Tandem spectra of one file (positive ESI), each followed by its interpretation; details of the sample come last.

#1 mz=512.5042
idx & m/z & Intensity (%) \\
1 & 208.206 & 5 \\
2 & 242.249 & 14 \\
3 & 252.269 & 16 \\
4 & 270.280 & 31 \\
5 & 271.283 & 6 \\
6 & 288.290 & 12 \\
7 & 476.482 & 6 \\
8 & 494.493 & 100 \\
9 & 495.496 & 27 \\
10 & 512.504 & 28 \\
Ion C32H66NO3+, likely [M+H]+ of C32H65NO3; structure open. Class: Sphingolipids. tR 8.3 min.
Fragment ions: m/z 208.206 C14H26N+ | m/z 242.249 C15H32NO+ | m/z 252.269 C17H34N+ | m/z 270.280 C17H36NO+ | m/z 288.290 C17H38NO2+ | m/z 476.482 C32H62NO+ | m/z 494.493 C32H64NO2+ | m/z 512.504 C32H66NO3+ (precursor)

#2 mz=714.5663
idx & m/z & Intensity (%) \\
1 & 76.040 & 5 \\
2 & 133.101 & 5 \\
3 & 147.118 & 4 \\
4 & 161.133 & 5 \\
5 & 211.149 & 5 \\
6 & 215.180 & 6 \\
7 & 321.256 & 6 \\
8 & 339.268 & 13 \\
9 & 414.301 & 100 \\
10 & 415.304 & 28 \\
Ion C44H76NO6+, likely [M+H]+ of C44H75NO6; structure open. Class: Steroids and steroid derivatives. tR 8.4 min.
Structure candidates for C44H75NO6 [M+H]+, most likely first: 0.10 CCCCCCCCC=CCCCCCCCC(=O)OC1CCC2(C)C(CCC3C2CC(O)C2(C)C(C(C)CCC(=O)NCC(=O)O)CCC32)C1 (in silico) | 0.03 CCCCCCCCC=CCCCCCCCC(=O)OC1CC2C(CCC3CC(O)CCC32C)C2CCC(C(C)CCC(=O)NCC(=O)O)C12C (in silico) | 0.87 none of these
Fragment ions: m/z 76.040 C2H6NO2+ | m/z 133.101 C10H13+ | m/z 161.133 C12H17+ | m/z 211.149 C16H19+ | m/z 215.180 C16H23+ | m/z 339.268 C24H35O+ | m/z 414.301 C26H40NO3+

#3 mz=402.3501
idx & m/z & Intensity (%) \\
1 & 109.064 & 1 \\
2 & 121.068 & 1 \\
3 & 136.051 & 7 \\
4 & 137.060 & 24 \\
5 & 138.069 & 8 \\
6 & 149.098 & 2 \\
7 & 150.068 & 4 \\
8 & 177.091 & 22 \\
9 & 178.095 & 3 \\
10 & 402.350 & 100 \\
Unassigned. tR 8.5 min.

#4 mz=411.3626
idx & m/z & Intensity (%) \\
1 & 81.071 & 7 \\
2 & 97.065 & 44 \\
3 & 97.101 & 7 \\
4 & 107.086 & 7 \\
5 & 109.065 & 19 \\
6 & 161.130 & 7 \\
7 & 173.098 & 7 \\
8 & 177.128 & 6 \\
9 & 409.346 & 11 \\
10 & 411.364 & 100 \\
Tentative composition C29H47O+. Class: Steroids and steroid derivatives. tR 8.6 min.
Fragment ions: m/z 97.065 C6H9O+ | m/z 97.101 C7H13+ | m/z 107.086 C8H11+ | m/z 109.065 C7H9O+ | m/z 173.098 C12H13O+ | m/z 177.128 C12H17O+ | m/z 411.364 C29H47O+ (precursor)

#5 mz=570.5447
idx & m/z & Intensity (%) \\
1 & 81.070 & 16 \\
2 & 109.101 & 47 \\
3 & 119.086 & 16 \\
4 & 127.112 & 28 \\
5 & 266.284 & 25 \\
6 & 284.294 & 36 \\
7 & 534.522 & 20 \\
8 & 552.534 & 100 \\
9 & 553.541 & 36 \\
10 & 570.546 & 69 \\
Lipid Cer 35:0;O3 (C35H71NO4, [M+H]+); chains and positions are not fixed. tR 8.6 min.
Fragment ions: m/z 81.070 C6H9+ | m/z 109.101 C8H13+ | m/z 119.086 C9H11+ | m/z 127.112 C8H15O+ | m/z 266.284 C18H36N+ | m/z 552.534 C35H70NO3+ | m/z 570.546 C35H72NO4+ (precursor)

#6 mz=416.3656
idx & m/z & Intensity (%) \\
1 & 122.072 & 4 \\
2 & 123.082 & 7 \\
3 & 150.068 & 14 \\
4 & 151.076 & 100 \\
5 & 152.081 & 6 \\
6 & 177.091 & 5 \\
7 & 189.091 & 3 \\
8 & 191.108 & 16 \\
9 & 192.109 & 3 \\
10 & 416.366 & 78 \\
No annotation. tR 8.7 min.

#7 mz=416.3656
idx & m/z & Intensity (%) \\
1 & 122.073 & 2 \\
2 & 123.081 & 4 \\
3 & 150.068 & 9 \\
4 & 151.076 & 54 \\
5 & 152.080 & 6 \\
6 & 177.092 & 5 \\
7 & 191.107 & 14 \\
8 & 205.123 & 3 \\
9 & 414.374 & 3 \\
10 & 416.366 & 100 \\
No confident match or formula. tR 8.8 min.

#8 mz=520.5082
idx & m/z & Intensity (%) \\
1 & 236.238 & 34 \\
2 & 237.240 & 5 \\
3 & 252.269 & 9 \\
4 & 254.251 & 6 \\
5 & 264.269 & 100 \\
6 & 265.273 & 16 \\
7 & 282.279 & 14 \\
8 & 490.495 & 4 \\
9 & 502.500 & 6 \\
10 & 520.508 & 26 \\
ceramide; Cer 34:1;O2; C34H67NO3; [M+H-H2O]+. tR 8.8 min.
Fragment ions: m/z 236.238 C16H30N+ | m/z 252.269 C17H34N+ | m/z 264.269 C18H34N+ | m/z 282.279 C18H36NO+ | m/z 502.500 C34H64NO+ | m/z 520.508 C34H66NO2+ (precursor)

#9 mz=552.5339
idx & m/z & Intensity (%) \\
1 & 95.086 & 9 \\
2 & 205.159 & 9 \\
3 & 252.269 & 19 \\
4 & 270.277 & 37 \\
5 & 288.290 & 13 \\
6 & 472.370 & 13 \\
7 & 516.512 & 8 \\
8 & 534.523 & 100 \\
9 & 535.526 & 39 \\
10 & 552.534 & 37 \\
Ion C35H70NO3+, likely [M+H]+ of C35H69NO3; structure open. Class: Sphingolipids. tR 8.9 min.
Fragment ions: m/z 95.086 C7H11+ | m/z 205.159 C14H21O+ | m/z 252.269 C17H34N+ | m/z 288.290 C17H38NO2+ | m/z 516.512 C35H66NO+ | m/z 534.523 C35H68NO2+ | m/z 552.534 C35H70NO3+ (precursor)

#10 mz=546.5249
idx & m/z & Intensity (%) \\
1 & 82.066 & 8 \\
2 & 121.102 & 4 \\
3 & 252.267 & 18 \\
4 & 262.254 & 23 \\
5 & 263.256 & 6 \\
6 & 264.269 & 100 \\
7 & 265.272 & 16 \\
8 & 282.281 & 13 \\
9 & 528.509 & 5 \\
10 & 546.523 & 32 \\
The ion is C36H68NO2+. Class: Sphingolipids. tR 8.9 min.
Fragment ions: m/z 82.066 C5H8N+ | m/z 121.102 C9H13+ | m/z 262.254 C18H32N+ | m/z 264.269 C18H34N+ | m/z 282.281 C18H36NO+ | m/z 546.523 C36H68NO2+ (precursor)

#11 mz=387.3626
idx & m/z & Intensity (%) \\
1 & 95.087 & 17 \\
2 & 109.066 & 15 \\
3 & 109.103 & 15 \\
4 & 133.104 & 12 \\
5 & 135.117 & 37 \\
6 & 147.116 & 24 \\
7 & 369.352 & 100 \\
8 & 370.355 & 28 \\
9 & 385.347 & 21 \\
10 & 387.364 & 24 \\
The ion is C27H47O+. Class: Steroids and steroid derivatives. tR 8.9 min.
Structure candidates for C27H46O [M+H]+, most likely first: 0.14 CC(C)CCCC(C)C1CCC2C3C(CCC12C)C1(C)CCCC(O)C12CC32 | 0.14 CC(C)CCCC(C)C1CCC2C3CC(O)C45CC4CCC5(C)C3CCC12C | 0.07 Cholestan-3-One, CC(C)CCCC(C)C1CCC2C3CCC4CC(=O)CCC4(C)C3CCC12C | 0.07 zymostenol, CC(C)CCCC(C)C1CCC2C3=C(CCC21C)C1(C)CCC(O)CC1CC3 | 0.04 Cholesterol, CC(C)CCCC(C)C1CCC2C3CC=C4CC(O)CCC4(C)C3CCC12C | 0.54 none of these
Fragment ions: m/z 109.066 C7H9O+ | m/z 135.117 C10H15+ | m/z 369.352 C27H45+ | m/z 387.364 C27H47O+ (precursor)

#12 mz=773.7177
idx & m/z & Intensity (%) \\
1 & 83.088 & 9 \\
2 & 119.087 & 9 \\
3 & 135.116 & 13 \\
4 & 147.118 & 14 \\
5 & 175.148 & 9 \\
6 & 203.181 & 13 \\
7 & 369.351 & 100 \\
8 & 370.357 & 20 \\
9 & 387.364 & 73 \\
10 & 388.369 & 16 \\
The ion is C54H93O2+. tR 9.0 min.
Fragment ions: m/z 147.118 C11H15+ | m/z 175.148 C13H19+ | m/z 203.181 C15H23+ | m/z 369.351 C27H45+ | m/z 387.364 C27H47O+

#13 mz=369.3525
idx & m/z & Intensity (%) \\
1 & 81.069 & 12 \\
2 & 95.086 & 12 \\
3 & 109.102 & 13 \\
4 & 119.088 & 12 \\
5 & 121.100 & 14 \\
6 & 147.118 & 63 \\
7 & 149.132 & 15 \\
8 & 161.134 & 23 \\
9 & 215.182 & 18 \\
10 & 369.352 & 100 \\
The ion is C27H45+. tR 9.1 min.
Fragment ions: m/z 95.086 C7H11+ | m/z 109.102 C8H13+ | m/z 147.118 C11H15+ | m/z 161.134 C12H17+ | m/z 369.352 C27H45+ (precursor)

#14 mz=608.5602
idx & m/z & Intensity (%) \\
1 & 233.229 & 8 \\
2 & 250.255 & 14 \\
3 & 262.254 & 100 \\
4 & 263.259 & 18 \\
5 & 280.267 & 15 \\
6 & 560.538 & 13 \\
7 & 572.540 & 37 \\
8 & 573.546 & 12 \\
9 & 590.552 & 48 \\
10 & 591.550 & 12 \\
Formula C38H73NO4 ([M+H]+), rings plus double bonds: 3. No structure assigned. tR 9.3 min.
Fragment ions: m/z 250.255 C17H32N+ | m/z 262.254 C18H32N+ | m/z 560.538 C37H70NO2+ | m/z 572.540 C38H70NO2+ | m/z 573.546 C38H71NO2+• | m/z 590.552 C38H72NO3+

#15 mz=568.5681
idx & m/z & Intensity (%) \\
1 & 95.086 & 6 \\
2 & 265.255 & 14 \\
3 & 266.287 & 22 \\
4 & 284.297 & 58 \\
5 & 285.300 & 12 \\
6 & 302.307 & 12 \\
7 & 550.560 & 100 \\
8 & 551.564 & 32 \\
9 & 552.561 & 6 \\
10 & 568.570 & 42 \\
[M+H]+ of C36H73NO3. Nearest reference: Cer 36:0;O2; the fit is partial. Only the total of carbons and double bonds is known. (ceramide). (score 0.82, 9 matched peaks). tR 9.9 min.
Fragment ions: m/z 284.297 C18H38NO+ | m/z 302.307 C18H40NO2+ | m/z 550.560 C36H72NO2+

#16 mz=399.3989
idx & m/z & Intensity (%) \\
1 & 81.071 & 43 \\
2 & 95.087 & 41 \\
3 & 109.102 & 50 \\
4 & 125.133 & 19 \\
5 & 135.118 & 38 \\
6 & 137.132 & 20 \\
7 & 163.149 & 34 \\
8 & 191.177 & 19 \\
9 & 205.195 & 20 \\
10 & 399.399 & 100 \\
The ion is C29H51+. Class: Steroids and steroid derivatives. tR 10.0 min.
Fragment ions: m/z 81.071 C6H9+ | m/z 109.102 C8H13+ | m/z 125.133 C9H17+ | m/z 137.132 C10H17+ | m/z 163.149 C12H19+ | m/z 205.195 C15H25+ | m/z 399.399 C29H51+ (precursor)

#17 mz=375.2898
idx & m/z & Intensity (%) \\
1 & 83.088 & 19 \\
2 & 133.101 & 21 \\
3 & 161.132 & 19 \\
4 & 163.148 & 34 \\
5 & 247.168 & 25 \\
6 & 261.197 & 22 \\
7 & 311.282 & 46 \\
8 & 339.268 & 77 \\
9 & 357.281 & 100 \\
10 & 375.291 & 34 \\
The ion is C24H39O3+. Class: Steroids and steroid derivatives. tR 10.0 min.
Fragment ions: m/z 133.101 C10H13+ | m/z 163.148 C12H19+ | m/z 339.268 C24H35O+ | m/z 357.281 C24H37O2+ | m/z 375.291 C24H39O3+ (precursor)

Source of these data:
Organism: Homo sapiens
MS platform: maXis
Preparation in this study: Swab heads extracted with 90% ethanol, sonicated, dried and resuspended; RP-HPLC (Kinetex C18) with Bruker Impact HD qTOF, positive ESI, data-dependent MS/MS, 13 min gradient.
Material: feces (swab extract)
Method: RP C18 LC-MS/MS positive, maXis qTOF
Extract: 90% ethanol
Project: AMG 500 antibiotics 09222016
